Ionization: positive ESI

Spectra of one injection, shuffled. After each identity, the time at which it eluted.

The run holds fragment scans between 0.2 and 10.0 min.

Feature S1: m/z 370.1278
189.079 11 C11H11NO2+•
248.074 4
252.100 3
266.082 6 C16H12NO3+
278.082 9 C17H12NO3+ (loss of C3H8O3)
280.095 5
281.105 7
284.093 3
291.090 5
292.097 36 C18H14NO3+ (loss of C2H6O3)
293.103 12
294.079 14
295.084 4
296.088 3
297.109 3
308.092 14 C18H14NO4+ (loss of C2H6O2)
309.100 27 C18H15NO4+•
310.108 61 C18H16NO4+ (loss of C2H4O2)
311.112 17
312.088 59 C17H14NO5+ (loss of C3H6O)
313.091 8
319.084 4
322.106 3
324.124 4
326.102 13 C18H16NO5+ (loss of C2H4O)
327.110 41 C18H17NO5+•
328.112 4
337.096 4
341.125 3
342.134 100 C19H20NO5+ (loss of CO)
343.137 17
352.118 13 C20H18NO5+ (loss of H2O)
370.127 9 C20H20NO6+ (precursor)
Interpretation: C20H20NO6+; most likely C20H19NO6 as [M+H]+. No structure assigned. Elutes at 214 s.
Candidates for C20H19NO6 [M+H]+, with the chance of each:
- COc1ccc(C=C2c3cc4c(cc3CCN2C=O)OCO4)c(O)c1OC: 0.08
- COc1c(O)ccc(-c2ccc3cc(O)c(O)cc3c2N(C)C=O)c1OC (in silico): 0.04
- none of these: 0.88

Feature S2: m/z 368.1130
164.071 1
250.088 1
277.073 1
278.082 1 C17H12NO3+ (loss of C3H6O3)
280.098 1 C17H14NO3+ (loss of C3H4O3)
293.070 1
294.077 3 C17H12NO4+ (loss of C3H6O2)
295.082 1
308.092 17 C18H14NO4+ (loss of C2H4O2)
309.096 3
310.106 2
336.090 1
338.104 2 C19H16NO5+ (loss of CH2O)
340.083 2 C18H14NO6+ (loss of C2H4)
340.118 1 C19H18NO5+ (loss of CO)
353.090 2 C19H15NO6+•
368.113 100 C20H18NO6+ (precursor)
Interpretation: Composition C20H18NO6+; not identified further. Elutes at 163 s.

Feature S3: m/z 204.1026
97.030 5
98.059 4 C5H8NO+
98.096 4
102.091 4
106.065 4 C7H8N+ (loss of C5H6O2)
107.073 55 C7H9N+•
112.111 8
118.065 4 C8H8N+ (loss of C4H6O2)
131.073 3
132.081 6 C9H10N+ (loss of C3H4O2)
133.083 4
134.060 12 C8H8NO+ (loss of C4H6O)
144.047 4
144.081 16 C10H10N+ (loss of C2H4O2)
145.087 7
146.948 4
158.096 35 C11H12N+ (loss of CH2O2)
159.104 9 C11H13N+•
176.109 4
186.092 11 C12H12NO+ (loss of H2O)
187.098 15
204.102 100 C12H14NO2+ (precursor)
Interpretation: Composition C12H14NO2+; not identified further. Elutes at 29 s.
Candidates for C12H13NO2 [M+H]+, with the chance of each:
- Cc1ccc(Cc2ccc(CO)o2)cn1 (in silico): 0.11
- none of these: 0.89

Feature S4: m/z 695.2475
137.060 19 C8H9O2+
138.064 4
151.039 100 C8H7O3+
152.042 10
163.075 3
175.076 5 C11H11O2+
189.054 5
231.066 5 C13H11O4+
233.083 4
259.096 13 C15H15O4+
265.086 3
277.084 4
286.120 3
291.102 3
297.113 22 C18H17O4+
298.115 6
307.098 4
309.113 3
313.107 4
321.111 5
323.128 5 C20H19O4+
335.128 3
336.125 18
337.131 3
339.123 5 C20H19O5+
341.106 6
353.225 3
525.190 3
677.236 3
Interpretation: Composition C40H39O11+; not identified further. Elutes at 207 s.

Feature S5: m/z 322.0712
94.066 4
122.059 7
145.050 3
202.113 5
279.056 7
294.077 97 C17H12NO4+ (loss of CO)
295.078 16
296.084 3
322.071 100 C18H12NO5+ (precursor)
Interpretation: C18H12NO5+; most likely C18H11NO5 as [M+H]+. No structure assigned. Elutes at 149 s.

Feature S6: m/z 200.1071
80.050 4 C5H6N+
106.065 16 C7H8N+ (loss of C6H6O)
107.073 13 C7H9N+•
108.045 17 C6H6NO+ (loss of C7H8)
109.052 100 C6H7NO+•
110.056 6
185.083 7
200.107 22 C13H14NO+ (precursor)
Interpretation: C13H14NO+; most likely C13H13NO as [M+H]+. No structure assigned. Elutes at 214 s.

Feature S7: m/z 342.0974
145.004 1
183.063 1
192.102 1
238.084 1
239.094 9 C15H13NO2+•
240.099 1
242.081 1 C14H12NO3+
250.087 1
252.103 2 C16H14NO2+ (loss of C2H2O4)
254.081 1 C15H12NO3+ (loss of C3H4O3)
265.074 1
266.082 1
268.064 1
271.084 4 C15H13NO4+•
272.089 1
280.097 14 C17H14NO3+ (loss of CH2O3)
281.069 1
281.101 3
296.092 20 C17H14NO4+ (loss of CH2O2)
297.096 5
298.107 2 C17H16NO4+ (loss of CO2)
324.088 11 C18H14NO5+ (loss of H2O)
325.091 2
340.177 1
340.213 1
342.098 100 C18H16NO6+ (precursor)
Interpretation: Composition C18H16NO6+; not identified further. Elutes at 145 s.

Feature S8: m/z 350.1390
257.131 3
289.113 4
292.096 11 C18H14NO3+ (loss of C3H6O)
305.105 4
306.113 51 C19H16NO3+ (loss of C2H4O)
307.119 15
308.093 3
308.122 4
318.112 14 C20H16NO3+ (loss of CH4O)
319.117 4
320.093 35 C19H14NO4+ (loss of C2H6)
321.099 10
322.067 3
334.108 85 C20H16NO4+ (loss of CH4)
335.115 80 C20H17NO4+•
336.119 15
337.101 3
337.126 4
350.139 100 C21H20NO4+ (precursor)
Interpretation: Level 3: C21H20NO4 | [M]+ | 13-Methylberberine or isomer | COc1ccc2c(C)c3[n+](cc2c1OC)CCc1cc2c(cc1-3)OCO2. Elutes at 181 s.

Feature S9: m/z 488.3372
121.065 8 C8H9O+
121.103 4
147.083 5
147.116 5
149.096 5 C10H13O+
149.134 6
161.096 4 C11H13O+
161.132 25 C12H17+
165.092 6 C10H13O2+
173.134 4
179.107 5 C11H15O2+
253.196 7 C19H25+
255.212 10 C19H27+
271.205 46 C19H27O+
272.208 13
273.221 16 C19H29O+
292.099 5
299.139 8
306.079 4
320.096 6
321.099 14
336.123 59
337.128 7
381.280 30 C26H37O2+
382.279 7
383.293 15
410.306 27 C27H40NO2+ (loss of C2H6O3)
411.310 11
412.317 13
428.317 100 C27H42NO3+ (loss of C2H4O2)
429.318 37
430.330 44
431.333 10
470.328 11 C29H44NO4+ (loss of H2O)
472.349 6
488.338 45 C29H46NO5+ (precursor)
Interpretation: C29H46NO5+; most likely C29H45NO5 as [M+H]+. No structure assigned. Elutes at 200 s.

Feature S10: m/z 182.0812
68.999 5
77.038 8 C6H5+
91.056 14
92.058 4
93.072 8
95.049 5 C6H7O+ (loss of C3H5NO2)
97.969 5
105.070 5 C8H9+ (loss of CH3NO3)
108.046 8
108.082 13 C7H10N+ (loss of C2H2O3)
113.965 4
122.976 4
126.969 5
136.075 100 C8H10NO+ (loss of CH2O2)
137.076 5
139.004 11
150.971 4
164.072 4
176.974 4
Interpretation: Composition C9H12NO3+; not identified further. Elutes at 156 s.

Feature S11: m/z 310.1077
267.089 9
295.084 100 C17H13NO4+•
296.088 16
310.108 18 C18H16NO4+ (precursor)
Interpretation: C18H16NO4+; most likely C18H15NO4 as [M+H]+. No structure assigned. Elutes at 151 s.

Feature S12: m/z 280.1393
69.034 4 C4H5O+
72.082 12
84.081 14 C5H10N+
85.028 6 C4H5O2+
87.031 11
97.028 6 C5H5O2+
102.092 4
112.040 18 C5H6NO2+
114.091 10 C6H12NO+
118.085 4
126.091 5 C7H12NO+
127.039 7 C6H7O3+
130.087 9 C6H12NO2+
132.957 4
138.089 4
142.085 5
143.058 10
150.079 15
154.085 8
156.065 5
156.102 10 C8H14NO2+
161.068 20
174.972 4
180.101 10 C10H14NO2+
196.097 13 C10H14NO3+ (loss of CH8O4)
198.113 34 C10H16NO3+ (loss of CH6O4)
199.115 5
216.123 100 C10H18NO4+ (loss of CH2O2 + H2O)
217.127 8
218.080 5
234.132 7
244.118 41 C11H18NO5+ (loss of 2 H2O)
245.122 5
262.130 22
263.138 3
278.136 3
Interpretation: C11H22NO7+; most likely C11H21NO7 as [M+H]+. No structure assigned. Elutes at 20 s.
Candidates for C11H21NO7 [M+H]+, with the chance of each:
- CC(C)C(NCC(=O)C(O)C(O)C(O)CO)C(=O)O: 0.22
- N-(1-Deoxy-1-fructosyl)valine, CC(C)C(NCC1(O)OC(CO)C(O)C1O)C(=O)O: 0.20
- N-(1-deoxy-fructopyranos-1-yl)-valine betaine, CC(C)C(NCC1(O)OCC(O)C(O)C1O)C(=O)O: 0.19
- CC(C)C(NC(C=O)C(O)C(O)C(O)CO)C(=O)O: 0.08
- none of these: 0.31

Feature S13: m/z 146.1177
60.083 5
83.050 9 C5H7O+ (loss of C2H9NO)
84.044 19 C4H6NO+ (loss of C3H10O)
84.081 39 C5H10N+ (loss of C2H6O2)
85.087 4
86.062 8
86.095 5
87.044 100 C4H7O2+ (loss of C3H9N)
98.072 4
98.097 8 C6H12N+ (loss of CH4O2)
101.060 18 C5H9O2+ (loss of C2H7N)
102.055 4 C4H8NO2+ (loss of C3H8)
128.106 9
146.117 44 C7H16NO2+ (precursor)
Interpretation: Composition C7H16NO2+; not identified further. Elutes at 16 s.
